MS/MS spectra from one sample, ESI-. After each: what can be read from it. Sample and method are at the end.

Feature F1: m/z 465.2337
59.014:100[C2H3O2-] 61.988:37 71.014:8[C3H3O2-] 89.024:14[C3H5O3-] 101.024:6[C4H5O3-] 113.024:3 119.035:7[C4H7O4-] 125.024:3 167.035:3 179.056:6[C6H11O6-] 405.213:9[C19H33O9-]
Composition C21H37O11-; not identified further. Estimated probability 0.99. Energy setting: 27.5.

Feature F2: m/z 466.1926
59.014:10[C2H3O2-] 61.988:100 96.960:2
Precursor ion composition C19H32NO12-; no structure assigned. Energy setting: 27.5.

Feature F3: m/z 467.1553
59.014:5[C2H3O2-] 61.988:21 121.030:46[C7H5O2-] 122.038:9 123.045:45[C7H7O2-] 137.024:5[C7H5O3-] 149.024:15[C8H5O3-] 150.032:30[C8H6O3-•] 164.048:9 165.056:68[C9H9O3-] 287.092:24[C16H15O5-] 305.103:100[C16H17O6-] 306.106:7 467.157:12[precursor]
Composition C22H27O11-; not identified further. Estimated probability 0.98. Energy setting: 27.5.

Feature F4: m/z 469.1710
57.034:96[C3H5O-] 59.014:80[C2H3O2-] 71.014:14[C3H3O2-] 73.029:13[C3H5O2-] 99.045:100[C5H7O2-] 101.024:28[C4H5O3-] 113.024:6[C5H5O3-] 119.050:9[C8H7O-] 125.024:38[C6H5O3-] 145.029:7[C9H5O2-] 161.060:9[C10H9O2-] 163.040:12[C9H7O3-] 205.050:10[C11H9O4-] 469.168:17[precursor]
Likely formula C22H30O11 ([M-H]-, ion C22H29O11-). Estimated probability 0.97. Energy setting: 27.5.

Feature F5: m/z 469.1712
57.034:56[C3H5O-] 59.014:22[C2H3O2-] 61.988:3 71.014:5[C3H3O2-] 85.029:3 99.045:41[C5H7O2-] 101.024:15[C4H5O3-] 113.025:3 125.024:17[C6H5O3-] 148.053:100[C9H8O2-•] 149.056:3 161.046:6[C6H9O5-] 163.076:90[C10H11O2-] 164.079:3
Likely formula C22H30O11 ([M-H]-, ion C22H29O11-). Likely class: Saccharolipids. Estimated probability 1.00. Energy setting: 27.5.
Structure candidates for C22H30O11 [M-H]-, most likely first: C=CCc1ccc(OC2OC(COC(=O)CC(C)(O)CC(=O)O)C(O)C(O)C2O)c(OC)c1 (in silico) 0.15; not listed 0.85

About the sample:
Organism listed for the study: Erythrina variegata
Mass spectrometer: Q Exactive
Study: Reference metabolome of Erythrina variegata, several tissues, redundant spectra removed
